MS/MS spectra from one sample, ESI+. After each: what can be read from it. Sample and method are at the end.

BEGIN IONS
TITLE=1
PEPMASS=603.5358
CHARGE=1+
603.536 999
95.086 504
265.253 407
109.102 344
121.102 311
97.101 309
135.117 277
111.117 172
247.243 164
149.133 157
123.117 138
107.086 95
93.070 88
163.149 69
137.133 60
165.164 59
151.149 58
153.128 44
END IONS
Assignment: Ion formula C39H71O4+; adduct and structure open. Class: Glycerolipids. tR 1536 s.
Peak assignments: 93.070: C7H9+ | 95.086: C7H11+ | 97.101: C7H13+ | 107.086: C8H11+ | 109.102: C8H13+ | 111.117: C8H15+ | 121.102: C9H13+ | 123.117: C9H15+ | 135.117: C10H15+ | 137.133: C10H17+ | 149.133: C11H17+ | 151.149: C11H19+ | 153.128: C10H17O+ | 163.149: C12H19+ | 165.164: C12H21+ | 247.243: C18H31+ | 265.253: C18H33O+ | 603.536: C39H71O4+ (precursor)

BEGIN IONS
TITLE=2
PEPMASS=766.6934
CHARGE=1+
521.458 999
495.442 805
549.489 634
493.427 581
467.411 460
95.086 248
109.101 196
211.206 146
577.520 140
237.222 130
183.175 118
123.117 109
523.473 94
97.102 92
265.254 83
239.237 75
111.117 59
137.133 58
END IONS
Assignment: Level 3: TG 44:1 | C47H88O6 | [M+NH4]+. tR 1605 s.
Peak assignments: 95.086: C7H11+ | 97.102: C7H13+ | 109.101: C8H13+ | 111.117: C8H15+ | 123.117: C9H15+ | 137.133: C10H17+ | 183.175: C12H23O+ | 211.206: C14H27O+ | 237.222: C16H29O+ | 239.237: C16H31O+ | 265.254: C18H33O+ | 467.411: C29H55O4+ | 493.427: C31H57O4+ | 495.442: C31H59O4+ | 521.458: C33H61O4+ | 523.473: C33H63O4+ | 549.489: C35H65O4+ | 577.520: C37H69O4+ loss of C10H23NO2

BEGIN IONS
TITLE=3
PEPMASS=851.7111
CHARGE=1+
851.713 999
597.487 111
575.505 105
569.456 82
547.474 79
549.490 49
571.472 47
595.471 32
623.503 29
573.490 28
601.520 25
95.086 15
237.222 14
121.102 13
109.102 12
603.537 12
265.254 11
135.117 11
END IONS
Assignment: Ion C53H96NaO6+, likely [M+Na]+ of C53H96O6; structure open. Class: Glycerolipids. tR 1644 s.
Peak assignments: 95.086: C7H11+ | 109.102: C8H13+ | 121.102: C9H13+ | 135.117: C10H15+ | 237.222: C16H29O+ | 265.254: C18H33O+ | 547.474: C35H63O4+ | 549.490: C35H65O4+ | 573.490: C37H65O4+ | 575.505: C37H67O4+ | 595.471: C37H64NaO4+ | 603.537: C39H71O4+ | 623.503: C39H68NaO4+ | 851.713: C53H96NaO6+ (precursor)

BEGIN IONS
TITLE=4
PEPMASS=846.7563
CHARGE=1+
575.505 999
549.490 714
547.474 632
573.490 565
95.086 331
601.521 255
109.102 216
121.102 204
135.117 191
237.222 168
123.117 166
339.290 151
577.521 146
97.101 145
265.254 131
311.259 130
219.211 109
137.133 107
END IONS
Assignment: Lipid: TG 50:3 (C53H96O6, [M+NH4]+). tR 1648 s.
Peak assignments: 95.086: C7H11+ | 97.101: C7H13+ | 109.102: C8H13+ | 121.102: C9H13+ | 123.117: C9H15+ | 135.117: C10H15+ | 137.133: C10H17+ | 219.211: C16H27+ | 237.222: C16H29O+ | 265.254: C18H33O+ | 311.259: C19H35O3+ | 339.290: C21H39O3+ | 547.474: C35H63O4+ | 549.490: C35H65O4+ | 573.490: C37H65O4+ | 575.505: C37H67O4+ | 577.521: C37H69O4+ | 601.521: C39H69O4+

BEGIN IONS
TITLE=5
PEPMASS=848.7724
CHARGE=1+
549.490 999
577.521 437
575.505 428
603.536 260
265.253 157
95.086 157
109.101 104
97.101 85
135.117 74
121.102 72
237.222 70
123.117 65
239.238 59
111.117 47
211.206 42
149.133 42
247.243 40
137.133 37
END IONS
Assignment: [M+NH4]+ of TG 50:2, C53H98O6 (rule-based lipid annotation). tR 1666 s.
Peak assignments: 95.086: C7H11+ | 97.101: C7H13+ | 109.101: C8H13+ | 111.117: C8H15+ | 121.102: C9H13+ | 123.117: C9H15+ | 135.117: C10H15+ | 149.133: C11H17+ | 211.206: C14H27O+ | 237.222: C16H29O+ | 239.238: C16H31O+ | 247.243: C18H31+ | 265.253: C18H33O+ | 549.490: C35H65O4+ | 575.505: C37H67O4+ | 577.521: C37H69O4+ | 603.536: C39H71O4+

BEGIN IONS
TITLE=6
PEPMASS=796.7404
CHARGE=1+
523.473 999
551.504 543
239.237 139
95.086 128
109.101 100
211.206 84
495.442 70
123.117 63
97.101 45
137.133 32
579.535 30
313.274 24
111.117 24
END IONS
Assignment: Lipid: TG 46:0 (C49H94O6, [M+NH4]+). tR 1669 s.
Peak assignments: 95.086: C7H11+ | 97.101: C7H13+ | 109.101: C8H13+ | 123.117: C9H15+ | 211.206: C14H27O+ | 239.237: C16H31O+ | 495.442: C31H59O4+ | 523.473: C33H63O4+ | 551.504: C35H67O4+

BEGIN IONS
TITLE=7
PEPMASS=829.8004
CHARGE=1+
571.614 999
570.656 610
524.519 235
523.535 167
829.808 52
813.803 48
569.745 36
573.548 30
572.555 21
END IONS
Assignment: No confident match or formula. tR 1672 s.

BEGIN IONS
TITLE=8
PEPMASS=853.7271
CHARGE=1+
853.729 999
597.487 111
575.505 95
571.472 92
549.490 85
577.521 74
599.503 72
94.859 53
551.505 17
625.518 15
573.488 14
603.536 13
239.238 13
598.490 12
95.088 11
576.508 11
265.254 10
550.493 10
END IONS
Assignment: Ion C53H98NaO6+, likely [M+Na]+ of C53H98O6; structure open. Class: Glycerolipids. tR 1673 s.
Peak assignments: 239.238: C16H31O+ | 265.254: C18H33O+ | 549.490: C35H65O4+ | 551.505: C35H67O4+ | 575.505: C37H67O4+ | 577.521: C37H69O4+ | 597.487: C37H66NaO4+ | 603.536: C39H71O4+ | 625.518: C39H70NaO4+ | 853.729: C53H98NaO6+ (precursor)

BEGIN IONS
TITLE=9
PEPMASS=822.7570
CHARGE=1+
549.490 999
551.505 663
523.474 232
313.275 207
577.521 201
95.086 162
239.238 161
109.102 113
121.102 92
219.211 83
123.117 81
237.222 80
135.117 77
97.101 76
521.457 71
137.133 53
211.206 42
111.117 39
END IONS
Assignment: Level 3: TG 48:1 | C51H96O6 | [M+NH4]+. Only the total of carbons and double bonds is known. tR 1677 s.
Peak assignments: 95.086: C7H11+ | 97.101: C7H13+ | 109.102: C8H13+ | 121.102: C9H13+ | 123.117: C9H15+ | 135.117: C10H15+ | 137.133: C10H17+ | 211.206: C14H27O+ | 219.211: C16H27+ | 237.222: C16H29O+ | 239.238: C16H31O+ | 313.275: C19H37O3+ | 521.457: C33H61O4+ | 523.474: C33H63O4+ | 549.490: C35H65O4+ | 551.505: C35H67O4+ | 577.521: C37H69O4+

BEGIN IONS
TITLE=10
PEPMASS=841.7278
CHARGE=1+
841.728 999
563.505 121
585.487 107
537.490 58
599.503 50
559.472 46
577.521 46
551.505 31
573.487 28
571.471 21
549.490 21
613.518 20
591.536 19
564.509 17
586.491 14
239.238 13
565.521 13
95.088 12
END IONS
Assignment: Ion C52H98NaO6+, likely [M+Na]+ of C52H98O6; structure open. Class: Glycerolipids. tR 1682 s.
Peak assignments: 239.238: C16H31O+ | 537.490: C34H65O4+ | 549.490: C35H65O4+ | 551.505: C35H67O4+ | 563.505: C36H67O4+ | 565.521: C36H69O4+ | 571.471: C35H64NaO4+ | 573.487: C35H66NaO4+ | 577.521: C37H69O4+ | 585.487: C36H66NaO4+ | 591.536: C38H71O4+ | 599.503: C37H68NaO4+ | 613.518: C38H70NaO4+ | 841.728: C52H98NaO6+ (precursor)

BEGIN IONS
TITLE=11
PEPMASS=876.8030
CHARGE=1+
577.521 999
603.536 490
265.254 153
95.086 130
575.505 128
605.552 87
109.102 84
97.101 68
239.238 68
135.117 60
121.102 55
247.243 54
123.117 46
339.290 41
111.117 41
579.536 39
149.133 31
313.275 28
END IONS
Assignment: [M+NH4]+ of TG 52:2, C55H102O6 (rule-based lipid annotation). tR 1700 s.
Peak assignments: 95.086: C7H11+ | 97.101: C7H13+ | 109.102: C8H13+ | 111.117: C8H15+ | 121.102: C9H13+ | 123.117: C9H15+ | 135.117: C10H15+ | 239.238: C16H31O+ | 247.243: C18H31+ | 265.254: C18H33O+ | 339.290: C21H39O3+ | 575.505: C37H67O4+ | 577.521: C37H69O4+ | 603.536: C39H71O4+ | 605.552: C39H73O4+

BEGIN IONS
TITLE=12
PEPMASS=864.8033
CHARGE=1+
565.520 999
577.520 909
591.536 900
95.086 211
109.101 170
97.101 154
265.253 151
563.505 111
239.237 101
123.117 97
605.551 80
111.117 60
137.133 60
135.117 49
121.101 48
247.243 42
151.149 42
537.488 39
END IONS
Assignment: [M+NH4]+ of TG 51:1, C54H102O6 (rule-based lipid annotation). Only the total of carbons and double bonds is known. tR 1703 s.
Peak assignments: 95.086: C7H11+ | 97.101: C7H13+ | 109.101: C8H13+ | 111.117: C8H15+ | 121.101: C9H13+ | 123.117: C9H15+ | 135.117: C10H15+ | 137.133: C10H17+ | 151.149: C11H19+ | 239.237: C16H31O+ | 247.243: C18H31+ | 265.253: C18H33O+ | 563.505: C36H67O4+ | 565.520: C36H69O4+ | 577.520: C37H69O4+ | 591.536: C38H71O4+ | 605.551: C39H73O4+

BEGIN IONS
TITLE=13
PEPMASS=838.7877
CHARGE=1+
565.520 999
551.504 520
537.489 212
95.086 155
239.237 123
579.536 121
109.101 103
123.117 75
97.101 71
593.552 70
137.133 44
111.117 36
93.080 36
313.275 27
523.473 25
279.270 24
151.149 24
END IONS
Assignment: triacylglycerol; TG 49:0; C52H100O6; [M+NH4]+. Sum composition; the individual chains are not resolved. tR 1707 s.
Peak assignments: 95.086: C7H11+ | 97.101: C7H13+ | 109.101: C8H13+ | 123.117: C9H15+ | 137.133: C10H17+ | 239.237: C16H31O+ | 537.489: C34H65O4+ | 551.504: C35H67O4+ | 565.520: C36H69O4+ | 579.536: C37H71O4+ | 593.552: C38H73O4+

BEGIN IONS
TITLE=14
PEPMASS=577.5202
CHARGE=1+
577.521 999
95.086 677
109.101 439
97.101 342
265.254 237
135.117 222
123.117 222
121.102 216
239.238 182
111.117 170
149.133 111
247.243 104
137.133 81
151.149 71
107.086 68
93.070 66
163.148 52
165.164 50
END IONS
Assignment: Ion formula C37H69O4+; adduct and structure open. tR 1733 s.
Peak assignments: 93.070: C7H9+ | 95.086: C7H11+ | 97.101: C7H13+ | 107.086: C8H11+ | 109.101: C8H13+ | 111.117: C8H15+ | 121.102: C9H13+ | 123.117: C9H15+ | 135.117: C10H15+ | 137.133: C10H17+ | 149.133: C11H17+ | 151.149: C11H19+ | 163.148: C12H19+ | 165.164: C12H21+ | 239.238: C16H31O+ | 247.243: C18H31+ | 265.254: C18H33O+ | 577.521: C37H69O4+ (precursor)

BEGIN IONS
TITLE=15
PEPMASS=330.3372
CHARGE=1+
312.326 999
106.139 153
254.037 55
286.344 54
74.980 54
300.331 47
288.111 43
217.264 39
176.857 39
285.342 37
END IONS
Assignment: Ion formula C20H44NO2+; adduct and structure open. tR 1743 s.
Peak assignments: 312.326: C20H42NO+ loss of H2O

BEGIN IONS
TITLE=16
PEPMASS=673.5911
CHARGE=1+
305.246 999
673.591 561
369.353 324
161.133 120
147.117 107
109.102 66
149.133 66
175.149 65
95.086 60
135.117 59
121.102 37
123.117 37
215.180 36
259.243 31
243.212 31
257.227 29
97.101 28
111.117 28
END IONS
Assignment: Ion C45H78NaO2+, likely [M+Na]+ of C45H78O2; structure open. Class: Steroids and steroid derivatives. tR 1747 s.
Peak assignments: 95.086: C7H11+ | 109.102: C8H13+ | 135.117: C10H15+ | 147.117: C11H15+ | 149.133: C11H17+ | 161.133: C12H17+ | 175.149: C13H19+ | 305.246: C18H34NaO2+ | 369.353: C27H45+ | 673.591: C45H78NaO2+ (precursor)

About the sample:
Species: Homo sapiens
Mass spectrometer: LTQ Orbitrap Velos
Sample metadata: strain: HEK293T; treatment: viral protein orf8 plasmid; material: cells; time: 48 h
Study: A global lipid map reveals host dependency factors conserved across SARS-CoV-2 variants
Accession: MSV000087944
